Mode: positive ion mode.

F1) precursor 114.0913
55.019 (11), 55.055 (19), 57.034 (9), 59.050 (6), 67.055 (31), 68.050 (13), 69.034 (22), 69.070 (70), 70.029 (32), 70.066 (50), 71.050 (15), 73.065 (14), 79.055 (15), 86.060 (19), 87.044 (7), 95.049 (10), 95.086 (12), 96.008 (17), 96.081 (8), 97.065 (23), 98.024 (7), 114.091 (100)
Ion formula C6H12NO+; adduct and structure open. Confidence 0.93. Eluted at 0.0 min.
Peak assignments: 55.019 C3H3O+ loss of C3H9N | 55.055 C4H7+ loss of C2H5NO | 57.034 C3H5O+ loss of C3H7N | 59.050 C3H7O+ loss of C3H5N | 67.055 C5H7+ loss of CH5NO | 68.050 C4H6N+ loss of C2H6O | 69.034 C4H5O+ loss of C2H7N | 69.070 C5H9+ loss of CH3NO | 70.029 C3H4NO+ loss of C3H8 | 70.066 C4H8N+ loss of C2H4O | 71.050 C4H7O+ loss of C2H5N | 73.065 C4H9O+ loss of C2H3N | 79.055 C6H7+ loss of H2O + NH3 | 86.060 C4H8NO+ loss of C2H4 | 96.081 C6H10N+ loss of H2O | 97.065 C6H9O+ loss of NH3 | 114.091 precursor

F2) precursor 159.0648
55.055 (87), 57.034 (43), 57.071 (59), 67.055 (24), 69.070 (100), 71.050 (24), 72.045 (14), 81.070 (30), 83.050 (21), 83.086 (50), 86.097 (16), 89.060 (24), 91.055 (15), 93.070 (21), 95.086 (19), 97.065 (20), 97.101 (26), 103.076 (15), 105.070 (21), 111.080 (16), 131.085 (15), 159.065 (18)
Level 4: C7H11O4+. Eluted at 0.0 min.
Peak assignments: 55.055 C4H7+ | 57.034 C3H5O+ | 57.071 C4H9+ | 67.055 C5H7+ loss of C2H4O4 | 69.070 C5H9+ loss of C2H2O4 | 71.050 C4H7O+ loss of C3H4O3 | 81.070 C6H9+ loss of CH2O4 | 83.050 C5H7O+ loss of C2H4O3 | 89.060 C4H9O2+ loss of C3H2O2 | 97.065 C6H9O+ loss of CH2O3 | 103.076 C5H11O2+ loss of C2O2 | 159.065 precursor

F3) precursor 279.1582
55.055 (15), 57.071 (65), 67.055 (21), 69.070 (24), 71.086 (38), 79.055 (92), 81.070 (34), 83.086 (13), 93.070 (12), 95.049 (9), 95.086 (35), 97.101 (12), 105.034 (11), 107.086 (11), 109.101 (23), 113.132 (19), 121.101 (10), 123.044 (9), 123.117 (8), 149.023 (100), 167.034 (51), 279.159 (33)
Ion C16H23O4+, likely [M+H]+ of C16H22O4; structure open. Confidence 0.99. Eluted at 0.0 min.
Peak assignments: 55.055 C4H7+ | 57.071 C4H9+ | 67.055 C5H7+ | 69.070 C5H9+ | 71.086 C5H11+ | 79.055 C6H7+ | 81.070 C6H9+ | 83.086 C6H11+ | 93.070 C7H9+ | 95.049 C6H7O+ | 95.086 C7H11+ | 97.101 C7H13+ | 105.034 C7H5O+ | 107.086 C8H11+ | 109.101 C8H13+ | 113.132 C8H17+ | 121.101 C9H13+ | 123.044 C7H7O2+ | 123.117 C9H15+ | 149.023 C8H5O3+ | 167.034 C8H7O4+ | 279.159 precursor

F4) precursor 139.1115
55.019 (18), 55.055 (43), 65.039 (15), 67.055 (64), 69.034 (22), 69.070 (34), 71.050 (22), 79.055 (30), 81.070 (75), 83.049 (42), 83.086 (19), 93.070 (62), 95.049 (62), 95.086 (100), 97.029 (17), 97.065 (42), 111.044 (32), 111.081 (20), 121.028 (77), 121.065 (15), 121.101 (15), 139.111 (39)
Ion formula C9H15O+; adduct and structure open. Confidence 1.00. Eluted at 0.0 min.
Peak assignments: 55.019 C3H3O+ loss of C6H12 | 55.055 C4H7+ loss of C5H8O | 65.039 C5H5+ loss of C4H10O | 67.055 C5H7+ loss of C4H8O | 69.034 C4H5O+ loss of C5H10 | 69.070 C5H9+ loss of C4H6O | 71.050 C4H7O+ loss of C5H8 | 79.055 C6H7+ loss of C3H8O | 81.070 C6H9+ loss of C3H6O | 83.049 C5H7O+ loss of C4H8 | 83.086 C6H11+ loss of C3H4O | 93.070 C7H9+ loss of C2H6O | 95.049 C6H7O+ loss of C3H8 | 95.086 C7H11+ loss of C2H4O | 97.065 C6H9O+ loss of C3H6 | 111.081 C7H11O+ loss of C2H4 | 121.101 C9H13+ loss of H2O | 139.111 precursor
Candidates for C9H14O [M+H]+, with the chance of each: 2,4-Nonadienal, CCCCC=CC=CC=O, p=25% | none of these, p=75%

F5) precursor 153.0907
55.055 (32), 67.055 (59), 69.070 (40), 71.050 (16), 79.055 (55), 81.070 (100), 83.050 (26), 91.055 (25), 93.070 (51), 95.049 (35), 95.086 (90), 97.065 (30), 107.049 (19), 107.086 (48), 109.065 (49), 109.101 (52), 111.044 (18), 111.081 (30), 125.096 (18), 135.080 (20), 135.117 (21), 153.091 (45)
Ion formula C9H13O2+; adduct and structure open. Confidence 1.00. Eluted at 0.1 min.
Peak assignments: 55.055 C4H7+ loss of C5H6O2 | 67.055 C5H7+ loss of C4H6O2 | 69.070 C5H9+ loss of C4H4O2 | 71.050 C4H7O+ loss of C5H6O | 79.055 C6H7+ loss of C3H6O2 | 81.070 C6H9+ loss of C3H4O2 | 83.050 C5H7O+ loss of C4H6O | 91.055 C7H7+ loss of C2H6O2 | 93.070 C7H9+ loss of C2H4O2 | 95.049 C6H7O+ loss of C3H6O | 95.086 C7H11+ loss of C2H2O2 | 97.065 C6H9O+ loss of C3H4O | 107.049 C7H7O+ loss of C2H6O | 107.086 C8H11+ loss of CH2O2 | 109.065 C7H9O+ loss of C2H4O | 109.101 C8H13+ loss of CO2 | 111.044 C6H7O2+ loss of C3H6 | 111.081 C7H11O+ loss of C2H2O | 125.096 C8H13O+ loss of CO | 135.080 C9H11O+ loss of H2O | 153.091 precursor

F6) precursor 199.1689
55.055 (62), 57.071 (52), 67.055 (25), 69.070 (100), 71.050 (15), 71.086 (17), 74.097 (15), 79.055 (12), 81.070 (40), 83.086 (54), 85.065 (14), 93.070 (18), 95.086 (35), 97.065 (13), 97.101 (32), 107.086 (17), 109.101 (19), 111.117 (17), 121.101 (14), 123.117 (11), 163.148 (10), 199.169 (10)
Ion C12H23O2+, likely [M+H]+ of C12H22O2; structure open. Confidence 0.92. Eluted at 0.1 min.
Peak assignments: 55.055 C4H7+ | 57.071 C4H9+ | 67.055 C5H7+ | 69.070 C5H9+ | 71.050 C4H7O+ | 71.086 C5H11+ | 79.055 C6H7+ | 81.070 C6H9+ | 83.086 C6H11+ | 85.065 C5H9O+ | 93.070 C7H9+ | 95.086 C7H11+ | 97.065 C6H9O+ | 97.101 C7H13+ | 107.086 C8H11+ loss of C4H12O2 | 109.101 C8H13+ loss of C4H10O2 | 111.117 C8H15+ loss of C4H8O2 | 121.101 C9H13+ loss of C3H10O2 | 123.117 C9H15+ loss of C3H8O2 | 163.148 C12H19+ loss of 2 H2O | 199.169 precursor
Candidates for C12H22O2 [M+H]+, with the chance of each: 5-Dodecanolide, CCCCCCCC1CCCC(=O)O1, p=6% | oct-7-enyl 2-methylpropanoate, C=CCCCCCCOC(=O)C(C)C, p=4% | none of these, p=90%

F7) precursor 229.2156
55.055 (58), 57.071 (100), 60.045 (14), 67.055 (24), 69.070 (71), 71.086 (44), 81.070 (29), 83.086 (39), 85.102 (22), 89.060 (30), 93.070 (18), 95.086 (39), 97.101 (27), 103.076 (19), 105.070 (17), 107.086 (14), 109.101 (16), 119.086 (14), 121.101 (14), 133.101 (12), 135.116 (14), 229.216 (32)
Ion C14H29O2+, likely [M+H]+ of C14H28O2; structure open. Class: Fatty Acyls. Confidence 0.97. Eluted at 0.1 min.
Peak assignments: 55.055 C4H7+ | 57.071 C4H9+ | 67.055 C5H7+ | 69.070 C5H9+ | 71.086 C5H11+ | 81.070 C6H9+ | 83.086 C6H11+ | 85.102 C6H13+ | 93.070 C7H9+ | 95.086 C7H11+ | 97.101 C7H13+ | 103.076 C5H11O2+ | 107.086 C8H11+ | 109.101 C8H13+ | 121.101 C9H13+ | 229.216 precursor

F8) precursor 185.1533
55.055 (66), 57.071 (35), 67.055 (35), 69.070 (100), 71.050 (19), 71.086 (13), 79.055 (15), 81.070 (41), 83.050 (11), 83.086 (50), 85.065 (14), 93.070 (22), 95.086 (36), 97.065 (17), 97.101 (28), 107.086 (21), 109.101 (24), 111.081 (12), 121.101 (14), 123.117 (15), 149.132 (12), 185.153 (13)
Ion C11H21O2+, likely [M+H]+ of C11H20O2; structure open. Confidence 0.83. Eluted at 0.1 min.
Peak assignments: 55.055 C4H7+ | 57.071 C4H9+ | 67.055 C5H7+ | 69.070 C5H9+ | 71.050 C4H7O+ | 71.086 C5H11+ | 79.055 C6H7+ | 81.070 C6H9+ | 83.050 C5H7O+ | 83.086 C6H11+ | 85.065 C5H9O+ | 93.070 C7H9+ loss of C4H12O2 | 95.086 C7H11+ loss of C4H10O2 | 97.065 C6H9O+ loss of C5H12O | 97.101 C7H13+ loss of C4H8O2 | 107.086 C8H11+ loss of C3H10O2 | 109.101 C8H13+ loss of C3H8O2 | 111.081 C7H11O+ loss of C4H10O | 121.101 C9H13+ loss of C2H8O2 | 123.117 C9H15+ loss of C2H6O2 | 149.132 C11H17+ loss of 2 H2O | 185.153 precursor

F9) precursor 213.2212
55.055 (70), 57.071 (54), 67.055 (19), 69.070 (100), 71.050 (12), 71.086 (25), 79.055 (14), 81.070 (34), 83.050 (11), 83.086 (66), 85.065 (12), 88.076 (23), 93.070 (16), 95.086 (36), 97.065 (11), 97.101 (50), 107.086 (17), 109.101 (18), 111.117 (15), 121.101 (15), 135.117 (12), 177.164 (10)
Ion C14H29O+, likely [M+H]+ of C14H28O; structure open. Confidence 0.90. Eluted at 0.1 min.
Peak assignments: 55.055 C4H7+ | 57.071 C4H9+ | 67.055 C5H7+ | 69.070 C5H9+ | 71.050 C4H7O+ | 71.086 C5H11+ | 81.070 C6H9+ | 83.086 C6H11+ | 85.065 C5H9O+ | 95.086 C7H11+ | 97.101 C7H13+ | 109.101 C8H13+ | 111.117 C8H15+

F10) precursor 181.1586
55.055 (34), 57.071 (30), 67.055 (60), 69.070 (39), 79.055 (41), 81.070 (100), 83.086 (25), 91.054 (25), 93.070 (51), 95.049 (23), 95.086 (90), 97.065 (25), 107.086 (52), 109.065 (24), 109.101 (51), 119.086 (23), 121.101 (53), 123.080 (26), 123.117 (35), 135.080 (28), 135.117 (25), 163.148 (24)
Ion formula C12H21O+; adduct and structure open. Confidence 1.00. Eluted at 0.1 min.
Peak assignments: 55.055 C4H7+ | 57.071 C4H9+ | 67.055 C5H7+ | 69.070 C5H9+ | 79.055 C6H7+ | 81.070 C6H9+ | 83.086 C6H11+ loss of C6H10O | 91.054 C7H7+ loss of C5H14O | 93.070 C7H9+ loss of C5H12O | 95.049 C6H7O+ loss of C6H14 | 95.086 C7H11+ loss of C5H10O | 97.065 C6H9O+ loss of C6H12 | 107.086 C8H11+ loss of C4H10O | 109.065 C7H9O+ loss of C5H12 | 109.101 C8H13+ loss of C4H8O | 119.086 C9H11+ loss of C3H10O | 121.101 C9H13+ loss of C3H8O | 123.080 C8H11O+ loss of C4H10 | 123.117 C9H15+ loss of C3H6O | 135.117 C10H15+ loss of C2H6O | 163.148 C12H19+ loss of H2O

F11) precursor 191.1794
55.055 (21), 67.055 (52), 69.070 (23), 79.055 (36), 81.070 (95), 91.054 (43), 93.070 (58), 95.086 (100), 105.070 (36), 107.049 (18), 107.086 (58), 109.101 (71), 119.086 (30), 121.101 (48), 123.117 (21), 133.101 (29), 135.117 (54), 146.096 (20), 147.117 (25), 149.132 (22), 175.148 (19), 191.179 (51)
Precursor ion composition C14H23+; no structure assigned. Eluted at 0.1 min.
Peak assignments: 55.055 C4H7+ | 67.055 C5H7+ | 69.070 C5H9+ | 79.055 C6H7+ | 81.070 C6H9+ | 91.054 C7H7+ | 93.070 C7H9+ loss of C7H14 | 95.086 C7H11+ loss of C7H12 | 105.070 C8H9+ loss of C6H14 | 107.086 C8H11+ loss of C6H12 | 109.101 C8H13+ loss of C6H10 | 119.086 C9H11+ loss of C5H12 | 121.101 C9H13+ loss of C5H10 | 123.117 C9H15+ loss of C5H8 | 133.101 C10H13+ loss of C4H10 | 135.117 C10H15+ loss of C4H8 | 147.117 C11H15+ loss of C3H8 | 149.132 C11H17+ loss of C3H6 | 175.148 C13H19+ loss of CH4 | 191.179 precursor

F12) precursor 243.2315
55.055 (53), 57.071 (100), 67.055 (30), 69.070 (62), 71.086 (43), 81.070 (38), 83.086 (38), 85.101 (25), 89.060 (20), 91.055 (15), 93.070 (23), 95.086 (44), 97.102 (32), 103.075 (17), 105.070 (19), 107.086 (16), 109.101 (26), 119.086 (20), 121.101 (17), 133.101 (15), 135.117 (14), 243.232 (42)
Formula C15H30O2, ion [M+H]+. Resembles Pentadecanoic acid (CCCCCCCCCCCCCCC(=O)O) but not peak for peak; possibly an isomer. Shorthand FA 15:0. Branching and double-bond position are not determined by this spectrum. (Lipids and lipid-like molecules / Fatty Acyls). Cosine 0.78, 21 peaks. Eluted at 0.1 min.
Peak assignments: 55.055 C4H7+ | 57.071 C4H9+ | 67.055 C5H7+ | 69.070 C5H9+ | 71.086 C5H11+ | 81.070 C6H9+ | 83.086 C6H11+ | 85.101 C6H13+ | 93.070 C7H9+ | 95.086 C7H11+ | 97.102 C7H13+ | 103.075 C5H11O2+ | 243.232 precursor

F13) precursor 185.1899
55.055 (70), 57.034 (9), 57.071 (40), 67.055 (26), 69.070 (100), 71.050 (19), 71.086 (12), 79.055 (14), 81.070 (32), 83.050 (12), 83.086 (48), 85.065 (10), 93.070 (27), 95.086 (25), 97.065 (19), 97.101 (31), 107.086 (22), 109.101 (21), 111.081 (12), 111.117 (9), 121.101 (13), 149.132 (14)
Ion C12H25O+, likely [M+H]+ of C12H24O; structure open. Confidence 0.97. Eluted at 0.1 min.
Peak assignments: 55.055 C4H7+ | 57.034 C3H5O+ | 57.071 C4H9+ | 67.055 C5H7+ | 69.070 C5H9+ | 71.050 C4H7O+ | 71.086 C5H11+ | 81.070 C6H9+ | 83.086 C6H11+ | 85.065 C5H9O+ | 95.086 C7H11+ loss of C5H14O | 97.101 C7H13+ loss of C5H12O | 111.117 C8H15+ loss of C4H10O

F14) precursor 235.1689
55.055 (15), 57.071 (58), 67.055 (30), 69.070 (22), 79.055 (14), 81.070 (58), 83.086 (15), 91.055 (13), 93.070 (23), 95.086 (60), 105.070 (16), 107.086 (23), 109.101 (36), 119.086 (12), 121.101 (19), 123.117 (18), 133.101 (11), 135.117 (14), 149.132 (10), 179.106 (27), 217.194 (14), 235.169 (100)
Level 3: related to the [M+H]+ ion of b-Caryophyllene oxide, C=C1CCC2OC2(C)CCC2C1CC2(C)C, with +O -H2 (+13.9793 Da). 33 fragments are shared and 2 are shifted. That gives C15H22O2 ([M+H]+). Probably CH2 oxidized to a carbonyl; the site is not known. The scaffold is a hypothesis. Eluted at 0.1 min.
Peak assignments: 55.055 C4H7+ | 57.071 C4H9+ | 67.055 C5H7+ | 69.070 C5H9+ | 79.055 C6H7+ | 81.070 C6H9+ | 83.086 C6H11+ | 91.055 C7H7+ | 93.070 C7H9+ | 95.086 C7H11+ | 105.070 C8H9+ | 107.086 C8H11+ | 109.101 C8H13+ | 119.086 C9H11+ | 121.101 C9H13+ | 123.117 C9H15+ | 133.101 C10H13+ | 135.117 C10H15+ | 149.132 C11H17+ loss of C4H6O2 | 179.106 C11H15O2+ loss of C4H8 | 235.169 precursor

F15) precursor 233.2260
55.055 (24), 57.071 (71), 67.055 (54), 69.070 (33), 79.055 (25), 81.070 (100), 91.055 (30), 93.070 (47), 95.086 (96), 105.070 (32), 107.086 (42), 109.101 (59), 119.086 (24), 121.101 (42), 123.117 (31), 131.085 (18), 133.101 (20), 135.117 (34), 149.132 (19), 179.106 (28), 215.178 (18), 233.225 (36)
Ion formula C17H29+; adduct and structure open. Confidence 1.00. Eluted at 0.1 min.
Peak assignments: 55.055 C4H7+ | 57.071 C4H9+ | 67.055 C5H7+ | 69.070 C5H9+ | 79.055 C6H7+ | 81.070 C6H9+ | 91.055 C7H7+ | 93.070 C7H9+ | 95.086 C7H11+ | 105.070 C8H9+ | 107.086 C8H11+ | 109.101 C8H13+ | 119.086 C9H11+ | 121.101 C9H13+ | 123.117 C9H15+ | 133.101 C10H13+ | 135.117 C10H15+ loss of C7H14 | 149.132 C11H17+ loss of C6H12 | 233.225 precursor

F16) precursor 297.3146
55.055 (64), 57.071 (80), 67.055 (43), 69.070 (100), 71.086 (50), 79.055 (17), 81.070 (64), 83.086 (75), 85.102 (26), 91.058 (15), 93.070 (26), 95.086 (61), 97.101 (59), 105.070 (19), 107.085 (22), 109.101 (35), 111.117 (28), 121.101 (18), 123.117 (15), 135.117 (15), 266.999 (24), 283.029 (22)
Ion formula C20H41O+; adduct and structure open. Confidence 1.00. Eluted at 0.1 min.
Peak assignments: 55.055 C4H7+ | 57.071 C4H9+ | 67.055 C5H7+ | 69.070 C5H9+ | 71.086 C5H11+ | 81.070 C6H9+ | 83.086 C6H11+ | 85.102 C6H13+ | 95.086 C7H11+ | 97.101 C7H13+ | 109.101 C8H13+ | 111.117 C8H15+ | 123.117 C9H15+
Candidates for C20H40O [M+H]+, with the chance of each: phytol, CC(=CCO)CCCC(C)CCCC(C)CCCC(C)C, p=30% | none of these, p=70%

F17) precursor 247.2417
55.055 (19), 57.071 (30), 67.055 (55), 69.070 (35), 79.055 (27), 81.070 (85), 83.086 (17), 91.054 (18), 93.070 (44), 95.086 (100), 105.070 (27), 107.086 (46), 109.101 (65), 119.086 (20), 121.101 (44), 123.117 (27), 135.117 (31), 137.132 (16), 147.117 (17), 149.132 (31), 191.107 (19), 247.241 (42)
Ion formula C18H31+; adduct and structure open. Confidence 0.99. Eluted at 0.1 min.
Peak assignments: 55.055 C4H7+ | 57.071 C4H9+ | 67.055 C5H7+ | 69.070 C5H9+ | 79.055 C6H7+ | 81.070 C6H9+ | 83.086 C6H11+ | 91.054 C7H7+ | 93.070 C7H9+ | 95.086 C7H11+ | 105.070 C8H9+ | 107.086 C8H11+ | 109.101 C8H13+ | 119.086 C9H11+ | 121.101 C9H13+ | 123.117 C9H15+ | 135.117 C10H15+ | 137.132 C10H17+ | 147.117 C11H15+ | 149.132 C11H17+ loss of C7H14 | 247.241 precursor

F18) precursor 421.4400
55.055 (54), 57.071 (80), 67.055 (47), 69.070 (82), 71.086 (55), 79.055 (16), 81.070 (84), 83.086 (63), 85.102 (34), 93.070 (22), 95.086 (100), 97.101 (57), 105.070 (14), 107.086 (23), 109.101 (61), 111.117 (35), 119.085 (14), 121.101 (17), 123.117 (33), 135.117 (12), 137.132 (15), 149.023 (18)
Formula C29H56O ([M+H]+), rings plus double bonds: 2. No structure assigned. Eluted at 0.1 min.
Peak assignments: 55.055 C4H7+ | 57.071 C4H9+ | 67.055 C5H7+ | 69.070 C5H9+ | 71.086 C5H11+ | 79.055 C6H7+ | 81.070 C6H9+ | 83.086 C6H11+ | 85.102 C6H13+ | 93.070 C7H9+ | 95.086 C7H11+ | 97.101 C7H13+ | 107.086 C8H11+ | 109.101 C8H13+ | 111.117 C8H15+ | 121.101 C9H13+ | 123.117 C9H15+ | 135.117 C10H15+ | 137.132 C10H17+

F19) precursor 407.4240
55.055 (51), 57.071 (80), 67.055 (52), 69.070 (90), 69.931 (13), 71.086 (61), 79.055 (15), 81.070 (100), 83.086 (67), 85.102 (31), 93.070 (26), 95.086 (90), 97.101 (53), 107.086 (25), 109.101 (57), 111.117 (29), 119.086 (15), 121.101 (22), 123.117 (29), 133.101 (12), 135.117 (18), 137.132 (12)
Ion formula C28H55O+; adduct and structure open. Confidence 0.97. Eluted at 0.1 min.
Peak assignments: 55.055 C4H7+ | 57.071 C4H9+ | 67.055 C5H7+ | 69.070 C5H9+ | 71.086 C5H11+ | 79.055 C6H7+ | 81.070 C6H9+ | 83.086 C6H11+ | 85.102 C6H13+ | 93.070 C7H9+ | 95.086 C7H11+ | 97.101 C7H13+ | 107.086 C8H11+ | 109.101 C8H13+ | 111.117 C8H15+ | 121.101 C9H13+ | 123.117 C9H15+ | 135.117 C10H15+ | 137.132 C10H17+
Candidates for C28H54O [M+H]+, with the chance of each: octacosa-19,22-dien-10-ol, CCCCCC=CCC=CCCCCCCCCC(O)CCCCCCCCC, p=9% | octacosa-19,22-dien-11-ol, CCCCCC=CCC=CCCCCCCCC(O)CCCCCCCCCC, p=5% | CCCCCCCCC=CCCCCCCCCCCCCCCCCC(C)=O (in silico), p=3% | none of these, p=83%

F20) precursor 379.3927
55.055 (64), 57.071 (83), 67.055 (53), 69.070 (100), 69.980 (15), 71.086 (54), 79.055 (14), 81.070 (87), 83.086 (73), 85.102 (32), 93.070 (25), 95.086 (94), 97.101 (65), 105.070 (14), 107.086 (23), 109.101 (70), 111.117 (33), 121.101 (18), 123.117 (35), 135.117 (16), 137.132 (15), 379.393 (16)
Ion formula C26H51O+; adduct and structure open. Confidence 0.95. Eluted at 0.1 min.
Peak assignments: 55.055 C4H7+ | 57.071 C4H9+ | 67.055 C5H7+ | 69.070 C5H9+ | 71.086 C5H11+ | 79.055 C6H7+ | 81.070 C6H9+ | 83.086 C6H11+ | 85.102 C6H13+ | 93.070 C7H9+ | 95.086 C7H11+ | 97.101 C7H13+ | 107.086 C8H11+ | 109.101 C8H13+ | 111.117 C8H15+ | 121.101 C9H13+ | 123.117 C9H15+ | 135.117 C10H15+ | 137.132 C10H17+ | 379.393 precursor
Candidates for C26H50O [M+H]+, with the chance of each: hexacos-3-en-2-one, CCCCCCCCCCCCCCCCCCCCCCC=CC(C)=O, p=42% | none of these, p=58%

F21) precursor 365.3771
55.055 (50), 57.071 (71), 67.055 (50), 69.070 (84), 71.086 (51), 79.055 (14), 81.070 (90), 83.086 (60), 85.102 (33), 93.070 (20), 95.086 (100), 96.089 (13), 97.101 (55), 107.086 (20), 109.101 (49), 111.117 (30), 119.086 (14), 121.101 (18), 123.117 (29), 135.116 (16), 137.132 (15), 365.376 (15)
Best ion formula, uncertain: C25H49O+. Confidence 0.89. Eluted at 0.1 min.
Peak assignments: 55.055 C4H7+ | 57.071 C4H9+ | 67.055 C5H7+ | 69.070 C5H9+ | 71.086 C5H11+ | 79.055 C6H7+ | 81.070 C6H9+ | 83.086 C6H11+ | 85.102 C6H13+ | 93.070 C7H9+ | 95.086 C7H11+ | 97.101 C7H13+ | 107.086 C8H11+ | 109.101 C8H13+ | 111.117 C8H15+ | 121.101 C9H13+ | 123.117 C9H15+ | 135.116 C10H15+ | 137.132 C10H17+ | 365.376 precursor

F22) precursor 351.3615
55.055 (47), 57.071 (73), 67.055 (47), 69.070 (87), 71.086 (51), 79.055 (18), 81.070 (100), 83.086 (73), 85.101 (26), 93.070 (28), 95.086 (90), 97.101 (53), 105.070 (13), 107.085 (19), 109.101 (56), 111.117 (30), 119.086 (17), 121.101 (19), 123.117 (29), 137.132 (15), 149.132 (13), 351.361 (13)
Best ion formula, uncertain: C24H47O+. Confidence 0.70. Eluted at 0.1 min.
Peak assignments: 55.055 C4H7+ | 57.071 C4H9+ | 67.055 C5H7+ | 69.070 C5H9+ | 71.086 C5H11+ | 79.055 C6H7+ | 81.070 C6H9+ | 83.086 C6H11+ | 85.101 C6H13+ | 93.070 C7H9+ | 95.086 C7H11+ | 97.101 C7H13+ | 107.085 C8H11+ | 109.101 C8H13+ | 111.117 C8H15+ | 121.101 C9H13+ | 123.117 C9H15+ | 137.132 C10H17+ | 149.132 C11H17+ | 351.361 precursor

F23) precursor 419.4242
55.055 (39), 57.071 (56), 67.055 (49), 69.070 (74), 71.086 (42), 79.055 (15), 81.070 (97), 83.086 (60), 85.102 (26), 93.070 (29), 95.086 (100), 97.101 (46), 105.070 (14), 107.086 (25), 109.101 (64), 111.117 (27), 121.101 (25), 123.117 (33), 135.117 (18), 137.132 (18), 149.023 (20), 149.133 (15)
Ion formula C29H55O+; adduct and structure open. Confidence 0.92. Eluted at 0.1 min.
Peak assignments: 55.055 C4H7+ | 57.071 C4H9+ | 67.055 C5H7+ | 69.070 C5H9+ | 71.086 C5H11+ | 79.055 C6H7+ | 81.070 C6H9+ | 83.086 C6H11+ | 85.102 C6H13+ | 93.070 C7H9+ | 95.086 C7H11+ | 97.101 C7H13+ | 105.070 C8H9+ | 107.086 C8H11+ | 109.101 C8H13+ | 111.117 C8H15+ | 121.101 C9H13+ | 123.117 C9H15+ | 135.117 C10H15+ | 137.132 C10H17+ | 149.133 C11H17+

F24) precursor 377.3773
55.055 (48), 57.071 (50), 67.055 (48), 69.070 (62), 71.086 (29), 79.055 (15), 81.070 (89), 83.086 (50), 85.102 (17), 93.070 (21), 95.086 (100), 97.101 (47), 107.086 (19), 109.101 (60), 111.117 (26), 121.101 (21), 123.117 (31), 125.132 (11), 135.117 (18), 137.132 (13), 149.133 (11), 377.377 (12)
Ion formula C26H49O+; adduct and structure open. This ion alone may not settle the call. Confidence 0.94. Eluted at 0.1 min.
Peak assignments: 55.055 C4H7+ | 57.071 C4H9+ | 67.055 C5H7+ | 69.070 C5H9+ | 71.086 C5H11+ | 79.055 C6H7+ | 81.070 C6H9+ | 83.086 C6H11+ | 85.102 C6H13+ | 93.070 C7H9+ | 95.086 C7H11+ | 97.101 C7H13+ | 107.086 C8H11+ | 109.101 C8H13+ | 111.117 C8H15+ | 121.101 C9H13+ | 123.117 C9H15+ | 125.132 C9H17+ | 135.117 C10H15+ | 137.132 C10H17+ | 149.133 C11H17+ | 377.377 precursor

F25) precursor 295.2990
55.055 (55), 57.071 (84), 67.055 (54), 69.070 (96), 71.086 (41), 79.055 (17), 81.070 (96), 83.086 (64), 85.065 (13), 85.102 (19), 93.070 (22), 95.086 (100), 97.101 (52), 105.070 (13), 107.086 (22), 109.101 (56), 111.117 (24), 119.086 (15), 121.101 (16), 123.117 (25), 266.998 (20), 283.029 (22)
Ion formula C20H39O+; adduct and structure open. Confidence 0.99. Eluted at 0.1 min.
Peak assignments: 55.055 C4H7+ | 57.071 C4H9+ | 67.055 C5H7+ | 69.070 C5H9+ | 71.086 C5H11+ | 79.055 C6H7+ | 81.070 C6H9+ | 83.086 C6H11+ | 85.065 C5H9O+ | 85.102 C6H13+ | 93.070 C7H9+ | 95.086 C7H11+ | 97.101 C7H13+ | 107.086 C8H11+ | 109.101 C8H13+ | 111.117 C8H15+ | 121.101 C9H13+ | 123.117 C9H15+

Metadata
Acquired on: Q Exactive Plus
Sample: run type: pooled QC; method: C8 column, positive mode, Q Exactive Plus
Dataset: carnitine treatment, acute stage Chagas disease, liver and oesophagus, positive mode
